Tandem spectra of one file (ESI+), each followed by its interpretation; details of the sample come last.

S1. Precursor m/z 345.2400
strong (>30%): 81.0695 [C6H9+] 95.0849 [C7H11+] 109.1004 [C8H13+] 137.1316 [C10H17+] 187.0741 [C12H11O2+ loss of C10H22O] 233.0899 327.2301 [C22H31O2+ loss of H2O] 345.2396 [precursor]
medium (5-30%): 93.0693 [C7H9+] 104.9705 105.0691 [C8H9+] 107.0848 [C8H11+] 119.0847 [C9H11+] 121.1003 [C9H13+] 131.0848 [C10H11+] 133.1002 [C10H13+] 135.1158 [C10H15+] 145.1002 [C11H13+] 147.1158 [C11H15+ loss of C11H18O3] 159.0795 [C11H11O+ loss of C11H22O2] 159.1157 [C12H15+ loss of C10H18O3] 215.1053 [C14H15O2+ loss of C8H18O]
Annotation: The ion is C22H33O3+. Estimated probability 0.99. Observed at 10.0 min.

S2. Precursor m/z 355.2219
strong (>30%): 101.0954 [C6H13O+] 199.0715 [C6H16O5P+ loss of C10H20O]
medium (5-30%): 83.0851 [C6H11+] 98.9835 [H4O4P+] 124.9989 [C2H6O4P+] 143.0094 [C2H8O5P+] 255.1338 [C10H24O5P+ loss of C6H12O] 299.1597 [C12H28O6P+ loss of C4H8] 355.2220 [precursor]
Annotation: Likely formula C16H35O6P ([M+H]+, ion C16H36O6P+). Estimated probability 0.99. Observed at 10.2 min.
Possible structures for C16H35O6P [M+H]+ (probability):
CCCCOCCOP(=O)(OCCCC)OCCOCCCC (in silico), p=0.22
other, p=0.78

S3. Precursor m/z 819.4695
strong (>30%): 421.2299 [C18H39NaO7P+]
medium (5-30%): 146.9807 221.0535 [C6H15NaO5P+] 321.1416 [C12H27NaO6P+]
weak (<5%): 203.0428
Annotation: The ion is C36H78NaO14P2+. Estimated probability 0.99. Observed at 10.4 min.

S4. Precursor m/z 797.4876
strong (>30%): 101.0954 [C6H13O+] 199.0715 [C6H16O5P+] 299.1597 [C12H28O6P+] 399.2478 [C18H40O7P+]
medium (5-30%): 83.0850 [C6H11+] 98.9834 [H4O4P+] 143.0094 [C2H8O5P+]
weak (<5%): 124.9989 225.0870 243.0975
Annotation: The ion is C36H79O14P2+. Class: Organic phosphoric acids and derivatives. Estimated probability 0.93. Observed at 10.3 min.
Possible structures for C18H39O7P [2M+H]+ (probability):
Tri(butoxyethyl)phosphate, CCCCOCCOP(=O)(OCCOCCCC)OCCOCCCC, p=0.30
other, p=0.70

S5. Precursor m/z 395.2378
strong (>30%): 149.0224 [C8H5O3+] 267.1187 [C12H20NaO5+ loss of C8H16O] 395.2385 [precursor]
medium (5-30%): 81.0695 [C6H9+] 87.0436 [C4H7O2+] 93.0693 [C7H9+] 95.0849 [C7H11+] 99.0798 [C6H11O+] 105.0692 [C8H9+] 107.0848 [C8H11+] 109.1005 [C8H13+] 112.9991 117.0901 [C6H13O2+] 119.0848 [C9H11+] 121.1004 [C9H13+] 123.1160 [C9H15+] 133.1003 [C10H13+] 135.1159 [C10H15+] 138.9993 [C4H4NaO4+] 145.1002 [C11H13+] 147.1158 [C11H15+] 159.1159 [C12H15+]
Annotation: Likely formula C20H36O6 ([M+Na]+, ion C20H36NaO6+). Estimated probability 0.99. Observed at 10.0 min.
Possible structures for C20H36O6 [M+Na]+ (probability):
bis(8-hydroxyoctyl) (Z)-but-2-enedioate, O=C(C=CC(=O)OCCCCCCCCO)OCCCCCCCCO, p=0.11
other, p=0.89

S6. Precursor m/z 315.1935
strong (>30%): 187.1105 [C13H15O+ loss of C7H12O2] 315.1935 [precursor]
medium (5-30%): 199.1103 [C14H15O+ loss of C6H12O2] 213.1259 [C15H17O+ loss of C5H10O2] 227.1417 [C16H19O+ loss of C4H8O2] 269.1881 [C19H25O+ loss of CH2O2]
weak (<5%): 95.0849 107.0848 131.0846 [C10H11+ loss of C10H16O3] 145.0638 [C10H9O+ loss of C10H18O2] 147.0794 [C10H11O+ loss of C10H16O2] 171.0793 [C12H11O+ loss of C8H16O2] 171.1154 209.1311 [C16H17+ loss of C4H10O3] 229.1936 251.1776 [C19H23+ loss of CH2O2 + H2O] 297.1832
Annotation: C20H26O3, seen as [M+H]+. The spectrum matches 1,4a-dimethyl-9-oxo-7-propan-2-yl-3,4,10,10a-tetrahydro-2H-phenanthrene-1-carboxylic acid, c1cc(C(C)C)cc2c1C1(C)CCCC(C)(C(=O)O)C1CC2=O (MSI level 2). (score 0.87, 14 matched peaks). Observed at 10.0 min.

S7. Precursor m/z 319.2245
strong (>30%): 319.2245 [precursor]
medium (5-30%): 109.1004 [C8H13+] 149.0950 [C10H13O+ loss of C10H18O2] 163.1469 [C12H19+ loss of C8H12O3] 165.1262 [C11H17O+ loss of C9H14O2] 191.1416 [C13H19O+ loss of C7H12O2] 255.2089 [C19H27+ loss of CH2O2 + H2O] 273.2194 [C19H29O+ loss of CH2O2] 301.2151 [C20H29O2+ loss of H2O]
weak (<5%): 81.0694 [C6H9+] 95.0848 [C7H11+] 137.1314 [C10H17+ loss of C10H14O3] 139.0743 [C8H11O2+ loss of C12H20O] 147.1157 [C11H15+ loss of C9H16O3] 151.1106 [C10H15O+ loss of C10H16O2] 163.1105 [C11H15O+ loss of C9H16O2] 171.1154 195.1001 199.1466 [C15H19+ loss of C5H12O3] 203.1417 [C14H19O+ loss of C6H12O2] 217.1218 217.1572 [C15H21O+ loss of C5H10O2]
Annotation: Level 3: related to the [M+H-H2O]+ ion of 7-hydroxy-1,4a-dimethyl-9-oxo-7-propan-2-yl-2,3,4,4b,5,6,10,10a-octahydrophenanthrene-1-carboxylic acid, CC(C)C1(O)C=C2C(=O)CC3C(C)(C(=O)O)CCCC3(C)C2CC1, with +H2 (+2.0157 Da). Ion formula C20H31O3+. The formula is firmer than the structure. Observed at 10.2 min.

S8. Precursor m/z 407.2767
strong (>30%): 83.0486 [C5H7O+] 95.0484 [C6H7O+] 109.1003 [C8H13+] 193.1571 [C13H21O+]
medium (5-30%): 81.0694 [C6H9+] 93.0692 [C7H9+] 95.0847 [C7H11+] 105.0690 [C8H9+] 107.0847 [C8H11+] 109.0639 [C7H9O+] 121.1002 [C9H13+] 123.1158 [C9H15+] 135.1157 [C10H15+] 137.0586 [C8H9O2+] 145.1000 [C11H13+] 151.1105 [C10H15O+] 155.0691 [C8H11O3+] 159.1156 [C12H15+] 177.1260 [C12H17O+] 205.1207 [C13H17O2+] 321.2036 [C19H29O4+ loss of C5H10O] 389.2658 [C24H37O4+ loss of H2O]
Annotation: The ion is C24H39O5+. Estimated probability 1.00. Observed at 10.1 min.

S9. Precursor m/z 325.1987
strong (>30%): 121.0639 [C8H9O+] 139.0743 [C8H11O2+ loss of C10H18O3] 149.0587 [C9H9O2+ loss of C9H20O3] 167.0691 [C9H11O3+ loss of C9H18O2] 185.0795 [C9H13O4+ loss of C9H16O]
medium (5-30%): 93.0692 [C7H9+] 95.0848 [C7H11+] 105.0691 [C8H9+] 111.0796 [C7H11O+] 123.0795 [C8H11O+] 195.0637 [C10H11O4+ loss of C8H18O] 195.1364 [C12H19O2+ loss of C6H10O3] 223.1312 [C13H19O3+ loss of C5H10O2] 241.1416 [C13H21O4+ loss of C5H8O]
weak (<5%): 91.0535 95.0485 97.0641 [C6H9O+]
Annotation: The ion is C18H29O5+. Estimated probability 0.98. Observed at 10.1 min.

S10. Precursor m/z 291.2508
strong (>30%): 89.0591 151.0956 [C6H15O4+ loss of C10H20]
medium (5-30%): 85.1007 [C6H13+] 107.0695 [C4H11O3+ loss of C12H24O] 133.0850
Annotation: Likely formula C16H34O4 ([M+H]+, ion C16H35O4+). Estimated probability 1.00. Observed at 10.2 min.
Possible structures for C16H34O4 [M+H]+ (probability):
2-[2-(2-decoxyethoxy)ethoxy]ethanol, CCCCCCCCCCOCCOCCOCCO, p=0.30
2-[2-[2-(8-methylnonoxy)ethoxy]ethoxy]ethanol, CC(C)CCCCCCCOCCOCCOCCO, p=0.16
2-[2-[2-(7-methylnonoxy)ethoxy]ethoxy]ethanol, CCC(C)CCCCCCOCCOCCOCCO, p=0.06
2-[2-[2-(3-methylnonoxy)ethoxy]ethoxy]ethanol, CCCCCCC(C)CCOCCOCCOCCO, p=0.06
other, p=0.42

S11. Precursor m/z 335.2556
strong (>30%): 81.0694 [C6H9+] 95.0848 [C7H11+] 99.0797 [C6H11O+] 107.0847 [C8H11+] 111.0796 [C7H11O+] 119.0847 [C9H11+] 161.1314 [C12H17+ loss of C9H18O3] 335.2561 [precursor]
medium (5-30%): 85.0643 [C5H9O+] 93.0692 [C7H9+] 109.1004 [C8H13+] 121.1003 [C9H13+] 123.0795 [C8H11O+] 123.1159 [C9H15+] 133.1002 [C10H13+] 135.0794 [C9H11O+] 137.0951 [C9H13O+ loss of C12H22O2] 147.1157 [C11H15+ loss of C10H20O3] 151.1106 [C10H15O+ loss of C11H20O2] 159.1158 [C12H15+ loss of C9H20O3] 241.1935 [C18H25+ loss of C3H10O3] 317.2455 [C21H33O2+ loss of H2O]
Annotation: The ion is C21H35O3+. May be an in-source fragment. Estimated probability 1.00. Observed at 10.0 min.

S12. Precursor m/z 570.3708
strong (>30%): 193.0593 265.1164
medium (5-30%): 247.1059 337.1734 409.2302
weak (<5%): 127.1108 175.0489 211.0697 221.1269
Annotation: Unknown. Observed at 10.2 min.

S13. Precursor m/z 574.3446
strong (>30%): 132.0435 [C8H6NO+] 150.0540 [C8H8NO2+] 341.1475 [C19H21N2O4+] 413.2045 [C23H29N2O5+ loss of C8H19NO2]
medium (5-30%): 106.0644 [C7H8N+] 127.1109 [C8H15O+] 269.0902 [C15H13N2O3+] 485.2619 [C27H37N2O6+ loss of C4H11NO]
weak (<5%): 89.0592 103.0383 133.0851 160.1109 297.1577 323.1373
Annotation: The ion is C31H48N3O7+. Another ion of the same compound would help confirm this. Estimated probability 0.91. Observed at 10.2 min.

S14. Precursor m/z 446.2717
strong (>30%): 257.1729 [C14H25O4+ loss of C8H15NO4] 341.1936 [C18H29O6+ loss of C4H11NO2] 429.2453 [C22H37O8+ loss of NH3]
medium (5-30%): 81.0694 [C6H9+] 99.0797 [C6H11O+] 111.0432 [C6H7O2+] 127.0744 [C7H11O2+] 129.0537 [C6H9O3+] 147.0641 [C6H11O4+] 173.0798 [C8H13O4+] 187.1316 [C10H19O3+] 215.1263 [C11H19O4+] 271.1518 [C14H23O5+ loss of C8H17NO3] 313.1988 [C17H29O5+ loss of C5H11NO3]
weak (<5%): 79.0539 101.0590 109.0640 109.1004 155.0693 169.1210 197.1154 253.1411
Annotation: Likely formula C22H36O8 ([M+NH4]+, ion C22H40NO8+). Estimated probability 0.95. Observed at 10.2 min.

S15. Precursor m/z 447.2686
strong (>30%): 447.2703 [precursor]
medium (5-30%): 81.0695 [C6H9+] 253.1416 [C14H21O4+ loss of C10H19NaO2] 321.1653 [C16H26NaO5+ loss of C8H14O] 429.2533
weak (<5%): 83.0851 [C6H11+] 93.0693 [C7H9+] 95.0849 [C7H11+] 99.0797 [C6H11O+] 105.0692 [C8H9+] 107.0848 [C8H11+] 109.1005 [C8H13+] 111.0797 [C7H11O+] 119.0847 [C9H11+] 121.1003 [C9H13+] 123.1160 [C9H15+] 133.1003 [C10H13+] 145.1002 [C11H13+] 147.1158 [C11H15+] 159.1157 [C12H15+] 233.1508 303.1557
Annotation: Likely formula C24H40O6 ([M+Na]+, ion C24H40NaO6+). Estimated probability 0.95. Observed at 10.1 min.

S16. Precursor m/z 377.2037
strong (>30%): 377.2037 [precursor]
medium (5-30%): 146.9808 [C2H5NaO4P+] 221.0536 [C6H15NaO5P+ loss of C10H20O] 277.1158 [C10H23NaO5P+ loss of C6H12O] 321.1416 [C12H27NaO6P+ loss of C4H8]
weak (<5%): 81.0696 [C6H9+] 95.0850 99.0797 [C6H11O+] 107.0847 109.1004 [C8H13+] 121.1005 123.1160 141.0876 [C6H14NaO2+] 149.0223 177.0274 203.0428 [C6H13NaO4P+ loss of C10H22O2]
Annotation: Likely formula C16H35O6P ([M+Na]+, ion C16H35NaO6P+). Estimated probability 0.98. Observed at 10.2 min.
Possible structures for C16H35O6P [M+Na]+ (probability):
CCCCOCCOP(=O)(OCCCC)OCCOCCCC (in silico), p=0.22
other, p=0.78

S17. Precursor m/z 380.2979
strong (>30%): 103.0747 [C5H11O2+] 185.1523 [C11H21O2+ loss of C8H21NO4] 263.2352 [C18H31O+ loss of CH11NO5] 280.2617 [C18H34NO+ loss of CH8O5]
medium (5-30%): 81.0695 [C6H9+] 83.0851 [C6H11+] 95.0849 [C7H11+] 97.1005 [C7H13+] 107.0848 [C8H11+] 109.1004 [C8H13+] 109.9994 119.0847 [C9H11+] 121.1003 [C9H13+] 123.1159 [C9H15+] 133.1002 [C10H13+] 135.1159 [C10H15+] 147.1158 [C11H15+] 149.1316 [C11H17+] 156.0045 161.1162 [C8H17O3+] 161.1314 [C12H17+] 245.2248 [C18H29+ loss of CH13NO6]
Annotation: The ion is C19H42NO6+. Estimated probability 0.99. Observed at 10.4 min.

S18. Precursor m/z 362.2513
strong (>30%): 257.1730 [C14H25O4+ loss of C4H11NO2]
medium (5-30%): 81.0695 [C6H9+] 99.0797 [C6H11O+] 169.1212 [C10H17O2+ loss of C8H19NO4]
weak (<5%): 101.0591 123.1159
Annotation: Tentative composition C18H36NO6+. Estimated probability 0.77. Observed at 10.3 min.

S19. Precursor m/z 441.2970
strong (>30%): 81.0695 [C6H9+] 83.0851 [C6H11+] 93.0693 [C7H9+] 95.0849 [C7H11+] 105.0692 [C8H9+] 107.0848 [C8H11+] 109.1005 [C8H13+] 119.0848 [C9H11+] 121.1003 [C9H13+] 123.1160 [C9H15+] 133.1003 [C10H13+] 135.1159 [C10H15+] 145.1002 [C11H13+] 147.1158 [C11H15+] 149.1315 [C11H17+] 157.1002 [C12H13+] 159.1158 [C12H15+] 173.0950 [C12H13O+] 299.1626 [C19H23O3+ loss of C9H18O] 423.2810 441.2975 [precursor]
medium (5-30%): 161.1316 [C12H17+]
Annotation: The ion is C28H41O4+. Estimated probability 0.94. Observed at 10.0 min.

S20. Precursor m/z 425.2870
strong (>30%): 83.0487 [C5H7O+] 95.0485 [C6H7O+] 109.1004 [C8H13+] 155.0692 [C8H11O3+] 193.1573 [C13H21O+] 321.2039 [C19H29O4+ loss of C5H12O2] 389.2661 [C24H37O4+ loss of 2 H2O]
medium (5-30%): 81.0695 [C6H9+] 93.0693 [C7H9+] 95.0849 [C7H11+] 107.0848 [C8H11+] 109.0641 [C7H9O+] 121.1003 [C9H13+] 123.1159 [C9H15+] 135.1158 [C10H15+] 137.0587 [C8H9O2+] 145.1002 [C11H13+] 151.1107 [C10H15O+] 159.1158 [C12H15+] 177.1263 [C12H17O+] 195.1365 [C12H19O2+] 407.2775 [C24H39O5+ loss of H2O]
Annotation: The ion is C24H41O6+. Estimated probability 1.00. Observed at 10.1 min.

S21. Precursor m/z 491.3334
strong (>30%): 81.0694 [C6H9+] 109.1004 [C8H13+] 121.1003 [C9H13+] 133.1002 [C10H13+] 175.1469 [C13H19+] 177.1261 [C12H17O+] 241.1417 [C13H21O4+]
medium (5-30%): 93.0692 [C7H9+] 95.0848 [C7H11+] 99.0797 [C6H11O+] 107.0847 [C8H11+] 113.0953 [C7H13O+] 119.0847 [C9H11+] 135.1158 [C10H15+] 139.1107 [C9H15O+] 159.1157 [C12H15+] 173.1159 [C9H17O3+] 187.1467 [C14H19+] 195.1364 [C12H19O2+] 223.1309 [C13H19O3+] 229.1409 277.2141 [C18H29O2+]
Annotation: The ion is C29H47O6+. Estimated probability 0.99. Observed at 10.0 min.

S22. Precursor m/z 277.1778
strong (>30%): 235.1676 [C15H23O2+ loss of C2H2O] 277.1780 [precursor]
medium (5-30%): 179.1053 [C11H15O2+ loss of C6H10O]
weak (<5%): 219.1365
Annotation: The ion is C17H25O3+. Estimated probability 0.99. Observed at 10.3 min.

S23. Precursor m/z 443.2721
strong (>30%): 89.0591 [C4H9O2+] 145.1213 [C8H17O2+]
medium (5-30%): 101.0954 [C6H13O+] 199.0715 [C6H16O5P+]
weak (<5%): 83.0851 [C6H11+] 98.9835 107.0695 243.0977 299.1596 343.1860
Annotation: Likely formula C20H43O8P ([M+H]+, ion C20H44O8P+). Estimated probability 0.97. Observed at 10.3 min.
Possible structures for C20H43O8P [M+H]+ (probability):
CCCCOCCOCCOP(=O)(OCCOCCCC)OCCOCCCC (in silico), p=0.09
CCCCOCCOCCOP(=O)(OCCCC)OCCOCCOCCCC (in silico), p=0.08
other, p=0.83

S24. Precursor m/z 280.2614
strong (>30%): 81.0695 [C6H9+ loss of C12H25NO] 83.0851 [C6H11+ loss of C12H23NO] 95.0849 [C7H11+ loss of C11H23NO] 97.1005 [C7H13+ loss of C11H21NO] 109.1004 [C8H13+ loss of C10H21NO] 123.1159 [C9H15+ loss of C9H19NO] 133.1002 [C10H13+ loss of C8H21NO] 147.1158 [C11H15+ loss of C7H19NO] 245.2247 [C18H29+ loss of H2O + NH3] 263.2351 [C18H31O+ loss of NH3] 280.2615 [precursor]
medium (5-30%): 93.0693 [C7H9+ loss of C11H25NO] 100.0750 [C5H10NO+ loss of C13H24] 107.0847 [C8H11+ loss of C10H23NO] 114.0905 [C6H12NO+ loss of C12H22] 119.0847 [C9H11+ loss of C9H23NO] 121.1003 [C9H13+ loss of C9H21NO] 135.1158 [C10H15+ loss of C8H19NO] 149.1315 [C11H17+ loss of C7H17NO] 161.1314 163.1470 [C12H19+ loss of C6H15NO] 175.1469
Annotation: The ion is C18H34NO+. Estimated probability 0.99. Observed at 10.3 min.

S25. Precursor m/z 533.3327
strong (>30%): 98.9834 [H4O4P+]
medium (5-30%): 155.0455 [C4H12O4P+] 211.1077 [C8H20O4P+] 267.1700 [C12H28O4P+]
Annotation: The ion is C24H55O8P2+. Estimated probability 0.99. Observed at 10.1 min.
Possible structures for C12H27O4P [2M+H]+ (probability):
Tributyl phosphate, CCCCOP(=O)(OCCCC)OCCCC, p=0.30
Triisobutyl phosphate, CC(C)COP(=O)(OCC(C)C)OCC(C)C, p=0.09
other, p=0.61

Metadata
Source given for the study: environmental samples
Instrument: Q Exactive
Preparation in this study: PPL solid-phase extraction of seawater and aerosol samples, methanol elution, LC-MS on Q Exactive.
Run details: extract: PPL solid-phase extraction, methanol elution; time: bloom 2B
Project: IIN - MART2018 Sea Spray Aerosol
